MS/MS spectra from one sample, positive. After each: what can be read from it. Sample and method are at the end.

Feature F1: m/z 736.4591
76.0217:10[C2H6NS+] 130.0506:4 142.0313:4[C6H8NOS+] 144.0107:4[C5H6NO2S+] 162.0228:14[C8H6N2S+•] 165.0912:56 179.0488:15[C13H7O+] 205.1207:3 233.0585:8 291.0674:4 308.0915:100[C18H14NO4+] 309.0954:12 736.4658:6
Best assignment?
Ion formula C39H66N3O8S+; adduct and structure open. Confidence 0.96. RT 408 s.

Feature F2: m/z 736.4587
76.0212:7[C2H6NS+] 130.0499:5[C5H8NO3+] 144.0110:6[C5H6NO2S+] 162.0210:17[C5H8NO3S+] 165.0901:72[C10H13O2+] 179.0481:34 233.0599:10[C11H11N3OS+•] 283.2625:18[C18H35O2+] 308.0921:100[C15H18NO4S+] 309.0932:12 733.5084:3
Best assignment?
C39H66N3O8S+; most likely C39H65N3O8S as [M+H]+. No structure assigned. Confidence 0.92. RT 406 s.

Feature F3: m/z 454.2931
216.0633:6 282.2793:10 313.2741:100 314.2752:20 393.2392:5[C19H38O6P+ loss of C2H7NO] 436.2861:3 454.2942:7[precursor]
What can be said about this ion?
LPE 16:0, C21H44NO7P, [M+H]+; lysophosphatidylethanolamine by its class-specific fragments. RT 284 s.

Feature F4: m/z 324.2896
79.0514:7 81.0574:9 82.0626:16 92.0575:12 93.0680:9 96.0725:9 107.0782:6 191.1794:8[C14H23+] 241.1894:9 247.2448:4 252.2576:8 252.3030:7 253.2690:8 264.2681:100[C18H34N+ loss of C2H4O2] 265.2815:25 270.2803:7 282.2851:4 289.2580:6 294.3004:12 305.0722:5 306.2751:8 307.2741:6 317.1999:5 324.2902:6[precursor]
What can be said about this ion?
Ion formula C20H38NO2+; adduct and structure open. Confidence 0.99. RT 324 s.

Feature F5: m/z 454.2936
85.0266:8 97.1001:12[C7H13+] 108.0051:6 109.0652:9 111.0464:10 119.0788:7 149.0948:8[C10H13O+] 169.0865:7 170.0131:9 193.1556:8 209.1910:5 223.1749:5 276.2014:5 282.2772:9[C18H36NO+] 305.2444:5[C20H33O2+] 307.2289:6 313.0768:8 313.1871:5 313.2722:100[C19H37O3+] 314.2804:31 324.2745:8 331.0870:5 332.2639:5 399.3092:6 417.3414:9 436.2664:5 439.3622:6 451.2915:11
Which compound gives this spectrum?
Lipid: LPE 16:0 (C21H44NO7P, [M+H]+). Branching and the place of the chain on the backbone are not determined. RT 287 s.

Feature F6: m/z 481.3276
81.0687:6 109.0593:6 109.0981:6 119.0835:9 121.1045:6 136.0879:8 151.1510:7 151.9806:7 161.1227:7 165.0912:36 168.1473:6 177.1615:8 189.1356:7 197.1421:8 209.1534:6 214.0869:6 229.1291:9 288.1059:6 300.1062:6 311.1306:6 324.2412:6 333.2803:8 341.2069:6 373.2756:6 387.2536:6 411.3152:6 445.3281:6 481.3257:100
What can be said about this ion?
Unassigned. RT 348 s.

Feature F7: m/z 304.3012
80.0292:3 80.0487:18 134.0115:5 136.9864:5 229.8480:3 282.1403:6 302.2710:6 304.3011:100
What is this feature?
No confident match or formula. RT 357 s.

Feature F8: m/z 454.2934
97.0993:7 98.9843:11[H4O4P+] 119.0865:5 123.1222:6 131.0888:5 136.0809:5 155.0111:12 160.1302:7 163.1061:5 173.0208:8[C3H10O6P+] 175.1135:9 187.1434:6 189.0928:5 204.0826:5 221.1514:6[C14H21O2+] 260.1315:6 262.0201:5 282.2792:7[C18H36NO+] 296.2488:5 313.2158:6 313.2730:100[C19H37O3+] 314.2827:16 314.3275:5 350.2339:5 355.7943:6 368.1928:4 382.2405:4 429.8491:5
What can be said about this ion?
Fragments are those of a lysophosphatidylethanolamine. Mass fits LPE 16:0, C21H44NO7P, as [M+H]+. RT 277 s.

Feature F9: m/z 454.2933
216.0646:6 282.2798:8 313.2740:100 314.2779:16 393.2386:5[C19H38O6P+ loss of C2H7NO] 436.2850:7 454.2930:15[precursor]
What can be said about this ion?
LPE 16:0, C21H44NO7P, [M+H]+; lysophosphatidylethanolamine by its class-specific fragments. The spectrum gives chain length, not branching or attachment site. RT 285 s.

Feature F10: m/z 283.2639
81.0686:32[C6H9+] 83.0845:60[C6H11+] 85.1002:41[C6H13+] 95.0865:28 97.0640:27[C6H9O+] 97.1001:48[C7H13+] 107.0862:33 109.1004:24[C8H13+] 111.0798:43[C7H11O+] 111.1176:16 121.1008:24[C9H13+] 123.1150:15 125.0970:27 135.1160:51[C10H15+] 139.1117:29[C9H15O+] 149.1327:41[C11H17+] 153.1284:51 163.1502:41 167.1443:45 171.1388:16 177.1648:37 181.1604:30 191.1812:20 195.1737:26[C13H23O+ loss of C5H12O] 205.1931:21[C15H25+ loss of C3H10O2] 247.2412:100[C18H31+ loss of 2 H2O] 248.2465:16 265.2531:79
Which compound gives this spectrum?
Ion formula C18H35O2+; adduct and structure open. Confidence 1.00. RT 327 s.

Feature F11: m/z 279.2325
79.0495:4 81.0701:29[C6H9+] 83.0826:7 93.0695:4[C7H9+] 95.0843:13[C7H11+] 109.0948:12 110.1026:10 111.1145:6 121.1013:7[C9H13+] 123.1171:19[C9H15+] 135.1229:4 137.1321:19[C10H17+] 147.1165:6[C11H15+] 152.1520:5 165.1295:8 167.1421:4[C11H19O+] 177.1656:5 179.1466:5 180.1467:4 191.1438:8 195.1362:13[C12H19O2+ loss of C6H12] 209.1570:7 223.0858:4 223.1693:14[C14H23O2+ loss of C4H8] 237.1837:7[C15H25O2+ loss of C3H6] 243.2104:7[C18H27+ loss of 2 H2O] 261.2209:11[C18H29O+ loss of H2O] 279.2320:100[precursor]
Which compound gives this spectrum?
Ion formula C18H31O2+; adduct and structure open. Confidence 1.00. RT 362 s.

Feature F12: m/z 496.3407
86.0948:10 104.1058:51[C5H14NO+] 109.1007:8[C8H13+] 121.1013:10[C9H13+] 124.9975:16 133.1023:13 165.0898:33[C10H13O2+] 184.0743:100[C12H10NO+] 191.0461:9[C7H12O4P+] 191.1079:11 197.0307:10 204.1113:9 213.1181:10 219.1368:8[C14H19O2+] 225.2001:11 305.6744:12 319.2790:9 327.2420:9 331.1428:8 335.2361:11 382.2489:11[C21H37NO3P+] 382.6950:13 412.2047:11 414.3109:8[C23H45NO3P+ loss of CH6O4] 421.3102:13 443.2338:11 493.3374:10 496.3398:47[precursor]
What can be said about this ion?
Ion formula C24H51NO7P+; adduct and structure open. Class: Glycerophospholipids. Confidence 1.00. RT 291 s.

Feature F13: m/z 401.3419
137.0594:100[C8H9O2+] 138.0620:7 151.0744:5[C9H11O2+] 163.0754:11[C10H11O2+] 165.0895:4[C10H13O2+] 177.0911:36[C11H13O2+] 191.1060:20[C12H15O2+] 401.3413:10[precursor]
Which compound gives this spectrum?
Ion formula C27H45O2+; adduct and structure open. Class: Prenol lipids. Confidence 0.99. RT 410 s.
Chance of each structure for C27H44O2 [M+H]+: CC(=CCCC1(C)CCc2cc(O)cc(C)c2O1)CCCC(C)CCCC(C)C (30%); not listed (70%)

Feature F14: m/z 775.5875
95.0822:3 147.1178:3 177.1630:5[C13H21+] 209.1483:3 359.2957:17 360.2989:8 397.2384:7 399.2886:100[C26H39O3+] 400.2910:23 415.2516:23 433.2629:27 434.2687:8 451.2521:3 452.2755:3 755.5367:5 773.5505:4
Identity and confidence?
Ion formula C48H80NaO6+; adduct and structure open. Confidence 0.99. RT 314 s.

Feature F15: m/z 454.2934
97.0991:5 98.9947:4 109.1021:5 133.0876:7 135.0435:6[C8H7O2+] 135.0756:4 150.9751:6 155.0119:4 186.9913:4 205.1552:5 209.1215:7 213.1654:6 215.1854:5 216.0953:7 233.9263:8 239.2473:5 241.1936:6[C18H25+] 282.2724:18 313.2741:100 314.0557:7 314.2793:26 315.2830:6 351.1686:5 355.2658:4 365.7278:5 376.7243:7 388.2973:6 430.2027:9
What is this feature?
LPE 16:0, C21H44NO7P, [M+H]+; lysophosphatidylethanolamine by its class-specific fragments. RT 278 s.

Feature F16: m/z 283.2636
81.0694:12[C6H9+] 83.0845:21[C6H11+] 85.1006:18[C6H13+] 95.0850:16[C7H11+] 97.0633:9 97.1006:21[C7H13+] 109.1001:13[C8H13+] 111.0806:9[C7H11O+] 111.1164:15[C8H15+] 121.1000:19[C9H13+] 125.0947:18[C8H13O+] 135.1163:18[C10H15+] 139.1109:14[C9H15O+] 149.1317:16[C11H17+] 153.1269:17[C10H17O+] 163.1477:33 167.1426:26[C11H19O+] 171.1377:10[C10H19O2+] 177.1637:24 181.1580:26[C12H21O+] 191.1792:19 195.1749:23 209.1907:18 247.2418:100[C18H31+ loss of 2 H2O] 248.2458:21 265.2532:93 266.2563:19 283.2634:15[precursor]
What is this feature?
Ion formula C18H35O2+; adduct and structure open. Confidence 1.00. RT 329 s.

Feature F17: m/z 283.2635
81.0692:12[C6H9+] 83.0848:19[C6H11+] 85.1003:18[C6H13+] 93.0698:11[C7H9+] 95.0852:14[C7H11+] 97.0651:15[C6H9O+] 97.1006:22[C7H13+] 109.0999:11[C8H13+] 111.1159:11[C8H15+] 121.1003:13[C9H13+] 125.0956:16[C8H13O+] 135.1163:15[C10H15+] 139.1102:14[C9H15O+] 149.1315:14[C11H17+] 153.1271:15[C10H17O+] 163.1483:24 167.1433:24 177.1633:21 181.1580:23[C12H21O+] 185.1538:9 191.1772:16 195.1740:21[C13H23O+ loss of C5H12O] 209.1897:14[C14H25O+ loss of C4H10O] 247.2417:100[C18H31+ loss of 2 H2O] 248.2460:19 265.2525:80[C18H33O+ loss of H2O] 266.2581:10 283.2621:14[precursor]
Best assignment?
Ion formula C18H35O2+; adduct and structure open. Confidence 1.00. RT 330 s.

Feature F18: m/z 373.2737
79.0544:4 93.0676:5 99.0427:4 107.0837:6 119.0870:7 121.1026:4 135.1169:6[C10H15+] 139.0791:4 143.0852:4 157.1017:7 187.1478:8[C14H19+] 199.1478:11[C15H19+] 207.1357:4 213.1617:7[C16H21+] 215.1777:17[C16H23+] 241.1888:4 259.1690:9[C17H23O2+] 261.1829:5[C17H25O2+] 289.2226:5 309.2577:62[C23H33+ loss of CH2O2 + H2O] 310.2666:9 319.2420:12[C24H31+ loss of 3 H2O] 337.2502:29[C24H33O+ loss of 2 H2O] 338.2581:8 355.2620:100[C24H35O2+ loss of H2O] 356.2646:26 371.2978:6 373.2763:20
What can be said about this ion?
Ion formula C24H37O3+; adduct and structure open. Class: Steroids and steroid derivatives. Confidence 1.00. RT 334 s.

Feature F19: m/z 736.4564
76.0199:13 116.0155:4 130.0519:4 142.0317:5[C6H8NOS+] 144.0124:4[CH6NO7+] 162.0220:11[C5H8NO3S+] 165.0914:51 166.0941:8 179.0484:26 205.1200:3 233.0614:9[C13H13O2S+] 245.0568:4 283.2660:7 291.0666:4[C15H15O4S+] 308.0914:100[C18H14NO4+] 309.0887:13 310.0881:4
Which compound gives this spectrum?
Ion formula C39H66N3O8S+; adduct and structure open. Confidence 0.96. RT 407 s.

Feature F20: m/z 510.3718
81.0692:5[C6H9+] 95.0849:8[C7H11+] 121.0984:5 123.1141:3 135.1154:4[C10H15+] 142.0260:100[C2H9NO4P+] 143.0322:3 147.1163:8[C11H15+] 149.1307:4 161.1334:8 165.1649:3 175.1491:5 229.1977:5 243.2143:4 247.2401:3[C18H31+] 369.3517:84[C27H45+] 370.3560:21 510.3657:5[precursor]
Annotation?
Level 3: C29H52NO4P | [M+H]+ | CC12CCC(OP(=O)(O)OCCN)CC1=CCC1C2CCC2(C)C(C(C)CCCC(C)C)CCC12 or isomer. RT 377 s.

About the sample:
Species: Homo sapiens
Instrument: maXis
Material: feces
Method: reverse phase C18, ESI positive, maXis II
Extract: methanol-water (1:1)
Clinical group: liver cirrhosis
Title: twin study
